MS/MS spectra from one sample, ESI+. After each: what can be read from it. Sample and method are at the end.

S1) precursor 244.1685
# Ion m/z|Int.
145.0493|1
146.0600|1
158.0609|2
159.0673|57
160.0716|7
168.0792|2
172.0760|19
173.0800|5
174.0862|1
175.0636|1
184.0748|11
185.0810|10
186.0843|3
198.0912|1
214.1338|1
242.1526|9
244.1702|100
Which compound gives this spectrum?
Best structure, with high confidence: HHQ, CCCCCCCc1cc(=O)c2ccccc2[nH]1 (C16H21NO, [M+H]+). Likely class: Quinolines and derivatives. (p = 0.96). Observed at 237 s.
Candidates for C16H21NO [M+H]+, with the chance of each: HHQ, CCCCCCCc1cc(=O)c2ccccc2[nH]1: 0.96; not listed: 0.04
Fragment ions: 244.1702 = precursor; 172.0760 = C11H10NO+ (piece *CCc1cc(=O)c2ccccc2[nH]1)

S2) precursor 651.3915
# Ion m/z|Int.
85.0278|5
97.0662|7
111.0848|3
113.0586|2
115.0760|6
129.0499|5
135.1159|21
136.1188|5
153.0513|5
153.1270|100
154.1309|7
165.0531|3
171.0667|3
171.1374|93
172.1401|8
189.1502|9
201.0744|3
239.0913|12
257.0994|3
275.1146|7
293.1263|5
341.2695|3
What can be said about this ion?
The ion is C32H59O13+. Likely class: Fatty Acyls. (p = 1.00). Observed at 297 s.
Fragment ions: 293.1263 = C12H21O8+; 275.1146 = C12H19O7+; 239.0913 = C12H15O5+; 189.1502 = C10H21O3+; 171.1374 = C10H19O2+; 153.1270 = C10H17O+; 135.1159 = C10H15+; 115.0760 = C6H11O2+; 97.0662 = C6H9O+; 85.0278 = C4H5O2+

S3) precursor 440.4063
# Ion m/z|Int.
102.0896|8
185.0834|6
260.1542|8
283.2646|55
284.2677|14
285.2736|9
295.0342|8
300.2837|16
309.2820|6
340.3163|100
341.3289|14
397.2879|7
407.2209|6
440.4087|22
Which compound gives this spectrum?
Likely formula C27H53NO3 ([M+H]+, ion C27H54NO3+). Likely class: Fatty Acyls. (p = 0.94). Observed at 328 s.
Candidates for C27H53NO3 [M+H]+, with the chance of each: CCCCCCCCCCCCCCCC(=O)OCCN1C(C)(C)CC(O)CC1(C)C (in silico): 0.21; not listed: 0.79
Fragment ions: 440.4087 = precursor; 309.2820 = C20H37O2+ loss of C7H17NO; 283.2646 = C18H35O2+ loss of C9H19NO; 102.0896 = C5H12NO+

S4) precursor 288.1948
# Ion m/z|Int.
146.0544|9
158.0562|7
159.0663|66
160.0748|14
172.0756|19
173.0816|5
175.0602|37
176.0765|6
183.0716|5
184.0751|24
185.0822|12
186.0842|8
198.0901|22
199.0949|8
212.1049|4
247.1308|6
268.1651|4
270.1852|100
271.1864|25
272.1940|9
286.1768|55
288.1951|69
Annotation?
The ion is C18H26NO2+. Likely class: Quinolines and derivatives. (p = 1.00). Observed at 231 s.
Fragment ions: 288.1951 = precursor; 270.1852 = C18H24NO+ loss of H2O; 172.0756 = C11H10NO+ loss of C7H16O; 160.0748 = C10H10NO+ loss of C8H16O

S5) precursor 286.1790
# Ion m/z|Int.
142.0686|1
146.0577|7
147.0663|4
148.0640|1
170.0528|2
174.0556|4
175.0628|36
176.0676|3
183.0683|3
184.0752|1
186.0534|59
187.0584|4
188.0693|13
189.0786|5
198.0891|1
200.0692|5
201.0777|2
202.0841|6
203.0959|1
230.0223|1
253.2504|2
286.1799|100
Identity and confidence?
Likely formula C18H23NO2 ([M+H]+, ion C18H24NO2+). Likely class: Quinolines and derivatives. (p = 0.95). Observed at 307 s.
Candidates for C18H23NO2 [M+H]+, with the chance of each: 1-hydroxy-2-(non-1-en-1-yl)quinolin-4-one, CCCCCCCC=Cc1cc(=O)c2ccccc2n1O: 0.30; CCCCCCCC=Cc1[nH]c2ccccc2c(=O)c1O (in silico): 0.12; not listed: 0.58
Fragment ions: 286.1799 = precursor; 202.0841 = C12H12NO2+ loss of C6H12; 200.0692 = C12H10NO2+ loss of C6H14; 188.0693 = C11H10NO2+ loss of C7H14; 186.0534 = C11H8NO2+ loss of C7H16; 174.0556 = C10H8NO2+ loss of C8H16

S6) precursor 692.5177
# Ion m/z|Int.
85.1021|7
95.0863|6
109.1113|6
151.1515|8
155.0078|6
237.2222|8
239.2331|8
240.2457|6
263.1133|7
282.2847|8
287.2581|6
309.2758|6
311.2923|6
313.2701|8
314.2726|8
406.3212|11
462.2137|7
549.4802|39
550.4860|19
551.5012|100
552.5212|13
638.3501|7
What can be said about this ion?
Likely formula C37H74NO8P ([M+H]+, ion C37H75NO8P+). Likely class: Glycerophospholipids. (p = 0.98). Observed at 389 s.
Fragment ions: 551.5012 = C35H67O4+ loss of C2H8NO4P; 313.2701 = C19H37O3+; 311.2923 = C20H39O2+; 309.2758 = C20H37O2+; 287.2581 = C17H35O3+; 237.2222 = C16H29O+; 95.0863 = C7H11+; 85.1021 = C6H13+

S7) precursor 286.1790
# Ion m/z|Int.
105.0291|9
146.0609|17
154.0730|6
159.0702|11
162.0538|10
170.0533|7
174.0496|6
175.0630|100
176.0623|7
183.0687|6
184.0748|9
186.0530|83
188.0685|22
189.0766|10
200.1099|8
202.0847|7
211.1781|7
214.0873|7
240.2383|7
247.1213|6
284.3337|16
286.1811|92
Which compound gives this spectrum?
Likely formula C18H23NO2 ([M+H]+, ion C18H24NO2+). Likely class: Quinolines and derivatives. (p = 0.91). Observed at 511 s.
Candidates for C18H23NO2 [M+H]+, with the chance of each: 1-hydroxy-2-(non-1-en-1-yl)quinolin-4-one, CCCCCCCC=Cc1cc(=O)c2ccccc2n1O: 0.30; CCCCCCCC=Cc1[nH]c2ccccc2c(=O)c1O (in silico): 0.12; not listed: 0.58
Fragment ions: 286.1811 = precursor; 214.0873 = C13H12NO2+ loss of C5H12; 202.0847 = C12H12NO2+ loss of C6H12; 188.0685 = C11H10NO2+ loss of C7H14; 186.0530 = C11H8NO2+ loss of C7H16; 184.0748 = C12H10NO+ loss of C6H14O; 162.0538 = C9H8NO2+ loss of C9H16; 146.0609 = C9H8NO+ loss of C9H16O

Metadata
Source: Pseudomonas aeruginosa
Instrument: microTOF LC
Preparation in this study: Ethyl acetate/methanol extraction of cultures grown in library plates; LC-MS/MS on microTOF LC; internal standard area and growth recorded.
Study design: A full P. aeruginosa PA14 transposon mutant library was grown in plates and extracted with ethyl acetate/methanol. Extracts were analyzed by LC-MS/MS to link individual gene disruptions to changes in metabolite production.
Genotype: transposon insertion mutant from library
Strain: PA14
Extract: ethyl acetate/methanol
Study: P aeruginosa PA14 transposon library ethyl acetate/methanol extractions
